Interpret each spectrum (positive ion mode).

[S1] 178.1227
58.0656 18 C3H8N+
91.0544 14 C7H7+ (loss of C4H9NO)
119.0496 52 C8H7O+ (loss of C3H9N)
155.9755 8
172.9526 22
178.1227 100 precursor
Assignment: Composition C11H16NO+; not identified further. (p = 1.00). Observed at 1.8 min.
Candidates for C11H16NO [M]+, with the chance of each: 0.24 (2-formylphenyl)methyl-trimethylazanium, C[N+](C)(C)Cc1ccccc1C=O; 0.14 trimethyl(phenacyl)azanium, C[N+](C)(C)CC(=O)c1ccccc1; 0.11 (3-formylphenyl)methyl-trimethylazanium, C[N+](C)(C)Cc1cccc(C=O)c1; 0.05 (4-formylphenyl)methyl-trimethylazanium, C[N+](C)(C)Cc1ccc(C=O)cc1; 0.46 none of these

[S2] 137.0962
55.9350 20
55.9374 4
64.0338 3
67.0548 15 C5H7+ (loss of C4H6O)
79.0546 6 C6H7+ (loss of C3H6O)
81.0701 10 C6H9+ (loss of C3H4O)
88.9687 8
89.0232 3
91.0542 6 C7H7+ (loss of C2H6O)
95.0156 6
95.0858 29 C7H11+ (loss of C2H2O)
109.0651 12 C7H9O+ (loss of C2H4)
109.1014 29 C8H13+ (loss of CO)
114.9485 4
122.0730 5 C8H10O+•
128.9510 29
137.0964 100 precursor
Assignment: Composition C9H13O+; not identified further. (p = 1.00). Observed at 2.1 min.

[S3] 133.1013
55.0547 2
58.0133 2
64.9274 2
79.0545 3
89.0021 6
91.0543 26 C7H7+ (loss of C3H6)
92.9006 3
98.0074 5
105.0700 89 C8H9+ (loss of C2H4)
106.0734 4
123.9640 3
131.0858 6
133.1013 100 precursor
Assignment: Composition C10H13+; not identified further. (p = 1.00). Observed at 2.2 min.

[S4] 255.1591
57.0704 9 C4H9+
59.0496 2
83.0857 2
95.0858 6 C7H11+
109.1013 18 C8H13+
111.0806 3
123.0417 2
123.0805 2
123.1170 2
125.0963 4
135.0806 5 C9H11O+
135.1170 2
137.0963 8 C9H13O+
139.0755 11 C8H11O2+
149.1327 10 C11H17+
151.1117 2
151.1483 10 C11H19+
153.0913 3
167.1433 8 C11H19O+ (loss of C3H4O3)
175.1483 2
181.0846 1
191.1430 4 C13H19O+ (loss of CH2O2 + H2O)
193.1584 4
195.1382 100 C12H19O2+ (loss of C2H4O2)
196.1417 5
199.0970 1
237.1488 1
255.1595 8 precursor
Assignment: Composition C14H23O4+; not identified further. (p = 0.99). Observed at 2.3 min.

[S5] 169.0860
52.9292 3
56.9295 4
57.0340 5 C3H5O+
57.0704 7 C4H9+
67.0547 7 C5H7+
69.0338 4 C4H5O+
71.0495 4 C4H7O+ (loss of C5H6O2)
79.0545 5 C6H7+ (loss of C3H6O3)
81.0702 50 C6H9+ (loss of C3H4O3)
93.0630 4
95.0490 6 C6H7O+ (loss of C3H6O2)
95.0857 10 C7H11+ (loss of C2H2O3)
99.0805 7 C6H11O+ (loss of C3H2O2)
102.0640 4
109.0650 100 C7H9O+ (loss of C2H4O2)
110.0681 5
111.0442 29 C6H7O2+ (loss of C3H6O)
113.0594 4 C6H9O2+ (loss of C3H4O)
117.9593 7
123.0805 53 C8H11O+ (loss of CH2O2)
123.1167 7
127.0756 14 C7H11O2+ (loss of C2H2O)
138.8944 4
151.0760 5 C9H11O2+ (loss of H2O)
151.1127 5
156.1790 4
169.0867 20 precursor
Assignment: C9H13O3+; most likely C9H12O3 as [M+H]+. No structure assigned. (p = 0.81). Observed at 2.4 min.
Candidates for C9H12O3 [M+H]+, with the chance of each: 0.27 3-methyl-2-(3-oxobutyl)-2H-furan-5-one, CC(=O)CCC1OC(=O)C=C1C; 0.14 3,5-dimethyl-5-(2-oxopropyl)furan-2-one, CC(=O)CC1(C)C=C(C)C(=O)O1; 0.05 CC(=O)CCC1=C(C)COC1=O (in silico); 0.54 none of these

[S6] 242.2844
57.0217 1
57.0705 15 C4H9+
71.0859 19 C5H11+
77.9598 1
110.9258 1
130.1593 8 C8H20N+
174.8261 1
226.0815 4
242.2845 100 precursor
Assignment: Composition C16H36N+; not identified further. Class: Organonitrogen compounds. (p = 1.00). Observed at 2.4 min.

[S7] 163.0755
71.9298 2
72.9375 14
90.9478 7
91.0544 1
105.0337 100 C7H5O+ (loss of C3H6O)
106.0370 5
107.0857 2
107.9504 1
113.9638 49
121.1014 2
125.9610 1
131.9744 25
133.9539 1
145.1014 1
154.9903 1
163.0755 27 precursor
Assignment: Composition C10H11O2+; not identified further. (p = 0.92). Observed at 2.6 min.
Candidates, with the chance of each: 0.30 Benzoylacetone, CC(=O)CC(=O)c1ccccc1 as [M+H]+; 0.06 Allyl benzoate, C=CCOC(=O)c1ccccc1 as [M+H]+; 0.05 2-hydroxypropyl benzoate, CC(O)COC(=O)c1ccccc1 as [M+H-H2O]+; 0.03 3-hydroxypropyl benzoate, O=C(OCCCO)c1ccccc1 as [M+H-H2O]+; 0.56 none of these

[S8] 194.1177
58.0657 13 C3H8N+
69.0708 2 C5H9+
70.9422 2
81.0702 4 C6H9+
93.0698 4 C7H9+
95.0856 4 C7H11+ (loss of C4H5NO2)
107.0858 2 C8H11+ (loss of C3H5NO2)
109.1011 7 C8H13+ (loss of C3H3NO2)
111.0802 4 C7H11O+ (loss of C4H5NO)
111.9683 5
119.0854 4 C9H11+ (loss of C2H5NO2)
121.1012 3 C9H13+ (loss of C2H3NO2)
123.1171 3 C9H15+ (loss of C2HNO2)
135.0443 46 C8H7O2+ (loss of C3H9N)
135.0810 2 C9H11O+ (loss of C2H5NO)
135.1171 3 C10H15+ (loss of CHNO2)
137.0960 8 C9H13O+ (loss of C2H3NO)
151.1119 5 C10H15O+ (loss of HNCO)
159.1165 2
167.0701 4
175.1114 2
177.1279 2
187.1427 2
194.1176 100 precursor
Assignment: Composition C11H16NO2+; not identified further. (p = 0.98). Observed at 2.6 min.
Candidates, with the chance of each: 0.31 (3-carboxyphenyl)methyl-trimethylazanium, C[N+](C)(C)Cc1cccc(C(=O)O)c1 as [M]+; 0.16 (4-carboxyphenyl)methyl-trimethylazanium, C[N+](C)(C)Cc1ccc(C(=O)O)cc1 as [M]+; 0.10 1,3-Benzodioxolylbutanamine, CCC(N)Cc1ccc2c(c1)OCO2 as [M+H]+; 0.43 none of these

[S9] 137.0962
55.0549 2 C4H7+ (loss of C5H6O)
55.9350 10
67.0547 15 C5H7+ (loss of C4H6O)
69.0452 2
69.0702 3 C5H9+ (loss of C4H4O)
72.9377 3
79.0547 2 C6H7+ (loss of C3H6O)
81.0701 12 C6H9+ (loss of C3H4O)
91.0543 3 C7H7+ (loss of C2H6O)
93.0701 3 C7H9+ (loss of C2H4O)
95.0490 3 C6H7O+ (loss of C3H6)
95.0597 2
95.0857 31 C7H11+ (loss of C2H2O)
96.0557 2
96.0894 2
97.0648 2 C6H9O+ (loss of C3H4)
107.0857 2 C8H11+ (loss of CH2O)
109.0648 7 C7H9O+ (loss of C2H4)
109.0763 2
109.1015 18 C8H13+ (loss of CO)
110.0714 3
111.9683 2
119.0855 5 C9H11+ (loss of H2O)
122.0726 8 C8H10O+•
128.9507 11
137.0962 100 precursor
Assignment: Composition C9H13O+; not identified further. Possibly formed in the source. (p = 1.00). Observed at 2.6 min.

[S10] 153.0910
64.0246 5
67.0547 6 C5H7+ (loss of C4H6O2)
69.0702 7 C5H9+ (loss of C4H4O2)
81.0696 5 C6H9+ (loss of C3H4O2)
83.0860 6 C6H11+ (loss of C3H2O2)
90.0608 5
93.0699 44 C7H9+ (loss of C2H4O2)
95.0492 18 C6H7O+ (loss of C3H6O)
95.0857 8 C7H11+ (loss of C2H2O2)
107.0855 20 C8H11+ (loss of CH2O2)
111.0448 6 C6H7O2+ (loss of C3H6)
111.0805 100 C7H11O+ (loss of C2H2O)
112.0835 9
125.0959 10 C8H13O+ (loss of CO)
135.0803 8 C9H11O+ (loss of H2O)
135.1170 11
153.0911 44 precursor
Assignment: Composition C9H13O2+; not identified further. (p = 0.99). Observed at 2.7 min.

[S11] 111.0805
50.9703 1
55.0183 3 C3H3O+ (loss of C4H8)
55.0548 14 C4H7+ (loss of C3H4O)
57.0338 2 C3H5O+ (loss of C4H6)
66.0338 2
67.0547 2 C5H7+ (loss of C2H4O)
69.0452 3
69.0704 5 C5H9+ (loss of C2H2O)
70.0404 4
70.0655 3
71.0497 2 C4H7O+ (loss of C3H4)
81.0698 4 C6H9+ (loss of CH2O)
83.0494 4 C5H7O+ (loss of C2H4)
83.0606 3
83.0857 5 C6H11+ (loss of CO)
83.1195 2
84.0555 2
87.0044 7
91.0546 5
93.0449 2
93.0700 23 C7H9+ (loss of H2O)
94.0404 3
95.0494 3 C6H7O+ (loss of CH4)
111.0807 100 precursor
Assignment: The ion is best explained as C7H11O+. May be an in-source fragment of S10. Observed at 2.7 min.

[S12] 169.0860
79.0545 7 C6H7+ (loss of C3H6O3)
81.0702 44 C6H9+ (loss of C3H4O3)
95.0860 5 C7H11+ (loss of C2H2O3)
109.0650 100 C7H9O+ (loss of C2H4O2)
111.0441 24 C6H7O2+ (loss of C3H6O)
123.0806 54 C8H11O+ (loss of CH2O2)
123.1166 8
127.0754 11 C7H11O2+ (loss of C2H2O)
169.0862 19 precursor
Assignment: C9H13O3+; most likely C9H12O3 as [M+H]+. No structure assigned. (p = 0.96). Observed at 2.9 min.
Candidates for C9H12O3 [M+H]+, with the chance of each: 0.23 3-methyl-2-(3-oxobutyl)-2H-furan-5-one, CC(=O)CCC1OC(=O)C=C1C; 0.10 3,5-dimethyl-5-(2-oxopropyl)furan-2-one, CC(=O)CC1(C)C=C(C)C(=O)O1; 0.05 CC(=O)CCC1=C(C)COC1=O (in silico); 0.62 none of these

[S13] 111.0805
51.0014 2
55.0184 4 C3H3O+ (loss of C4H8)
55.0549 15 C4H7+ (loss of C3H4O)
67.0548 4 C5H7+ (loss of C2H4O)
68.0578 3
69.0453 3
69.0702 2 C5H9+ (loss of C2H2O)
70.0407 2
75.9231 2
79.0546 3 C6H7+ (loss of CH4O)
81.0703 6 C6H9+ (loss of CH2O)
83.0492 4 C5H7O+ (loss of C2H4)
83.0602 2
83.0860 7 C6H11+ (loss of CO)
91.0545 5
93.0701 17 C7H9+ (loss of H2O)
95.0492 4 C6H7O+ (loss of CH4)
103.0911 3
111.0806 100 precursor
Assignment: Composition C7H11O+; not identified further. (p = 1.00). Observed at 3.2 min.

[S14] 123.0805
67.0546 2 C5H7+ (loss of C3H4O)
73.0542 1
81.0701 5 C6H9+ (loss of C2H2O)
81.9785 1
95.0602 1
95.0856 3 C7H11+ (loss of CO)
123.0805 100 precursor
Assignment: C8H11O+; most likely C8H10O as [M+H]+. No structure assigned. (p = 0.94). Observed at 4.0 min.
Candidates for C8H10O [M+H]+, with the chance of each: 0.09 4-Ethylphenol, CCc1ccc(O)cc1; 0.04 2-Phenylethanol, OCCc1ccccc1; 0.03 2-Ethylphenol, CCc1ccccc1O; 0.03 2-Methylbenzyl alcohol, Cc1ccccc1CO; 0.81 none of these

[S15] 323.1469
115.9053 6
123.0421 8 C5H8NaO2+
161.8583 7
181.9081 6
235.1310 13 C12H20NaO3+ (loss of C3H4O3)
265.1044 31 C12H18NaO5+ (loss of C3H6O)
311.9904 8
323.1472 100 precursor
Assignment: C15H24NaO6+; most likely C15H24O6 as [M+Na]+. No structure assigned. (p = 0.91). Observed at 4.4 min.

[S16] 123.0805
67.0547 3 C5H7+ (loss of C3H4O)
81.0703 5 C6H9+ (loss of C2H2O)
83.0606 3
94.9833 1
95.0856 5 C7H11+ (loss of CO)
100.9872 1
107.0598 1
123.0807 100 precursor
Assignment: C8H11O+; most likely C8H10O as [M+H]+. No structure assigned. Class: Phenols. (p = 0.97). Observed at 4.5 min.
Candidates for C8H10O [M+H]+, with the chance of each: 0.08 3,4-Xylenol, Cc1ccc(O)cc1C; 0.06 2,6-Xylenol, Cc1cccc(C)c1O; 0.05 4-Ethylphenol, CCc1ccc(O)cc1; 0.04 2,4-dimethylphenol, Cc1ccc(O)c(C)c1; 0.04 2,3-dimethylphenol, Cc1cccc(O)c1C; 0.73 none of these

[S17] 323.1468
209.0781 9 C9H14NaO4+
233.8448 5
235.1308 14 C12H20NaO3+ (loss of C3H4O3)
265.1046 27 C12H18NaO5+ (loss of C3H6O)
323.1470 100 precursor
Assignment: Composition C15H24NaO6+; not identified further. (p = 0.98). Observed at 4.9 min.

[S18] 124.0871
67.0548 2 C5H7+ (loss of CH3N3)
81.0702 2
82.0653 1 C5H8N+ (loss of CH2N2)
83.0606 5 C4H7N2+ (loss of C2H3N)
84.0055 1
95.0859 2
107.0605 2 C6H7N2+ (loss of NH3)
108.0568 1 C5H6N3+ (loss of CH4)
124.0871 100 precursor
Assignment: Composition C6H10N3+; not identified further. (p = 1.00). Observed at 5.0 min.

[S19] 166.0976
71.9637 3
83.0606 8 C4H7N2+ (loss of C4H5NO)
84.0444 3
107.0606 7 C6H7N2+ (loss of C2H5NO)
115.9643 5
121.1006 3
123.0919 5 C7H11N2+ (loss of HNCO)
124.0871 100 C6H10N3+ (loss of C2H2O)
125.0712 7 C6H9N2O+ (loss of C2H3N)
125.0819 5
148.0870 6 C8H10N3+ (loss of H2O)
149.0706 7 C8H9N2O+ (loss of NH3)
166.0976 36 precursor
Assignment: C8H12N3O+; most likely C8H11N3O as [M+H]+. No structure assigned. (p = 0.87). Observed at 5.7 min.
Candidates for C8H11N3O [M+H]+, with the chance of each: 0.09 N-(2,5-dimethylpyrimidin-4-yl)acetamide, CC(=O)Nc1nc(C)ncc1C (in silico); 0.04 CC(=O)Nc1cnc(C)nc1C (in silico); 0.04 CC(=O)Nc1nc(C)cnc1C (in silico); 0.83 none of these

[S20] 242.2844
57.0705 14 C4H9+
68.0580 3
71.0859 16 C5H11+
107.1088 3
130.1590 7 C8H20N+
184.8889 8
242.2846 100 precursor
Assignment: Composition C16H36N+; not identified further. Class: Organonitrogen compounds. (p = 1.00). Observed at 5.8 min.

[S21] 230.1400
58.0656 7 C3H8N+
82.0653 3 C5H8N+
107.0606 4 C6H7N2+
124.0872 3 C6H10N3+
132.9883 2
148.0872 47 C8H10N3+ (loss of C4H6N2)
149.0701 3
189.1140 3 C10H13N4+ (loss of C2H3N)
190.0962 2
211.1259 6
212.1283 3
230.1405 100 precursor
Assignment: Tentative composition C12H16N5+. (p = 0.56). Observed at 5.8 min.

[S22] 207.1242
58.0657 6 C3H8N+
69.0451 3
79.9771 2
80.9482 29
83.0606 20 C4H7N2+
84.0446 4
107.0604 8 C6H7N2+
123.0442 4
124.0871 29 C6H10N3+ (loss of C4H5NO)
125.0710 5 C6H9N2O+ (loss of C4H6N2)
128.1644 3
148.0870 40 C8H10N3+ (loss of C2H5NO)
149.0598 7
149.0708 4
150.0661 4
165.1137 100 C8H13N4+ (loss of C2H2O)
166.0976 28 C8H12N3O+ (loss of C2H3N)
167.0808 3
189.0900 3
190.0974 10 C10H12N3O+ (loss of NH3)
207.1223 39 precursor
Assignment: Composition C10H15N4O+; not identified further. (p = 1.00). Observed at 5.8 min.

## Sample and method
Mass spectrometer: Q Exactive
Sample: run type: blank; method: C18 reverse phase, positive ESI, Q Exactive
Title: SD Zoo - Rhino fecal samples 2019
Keywords: Rhino, fecal
MassIVE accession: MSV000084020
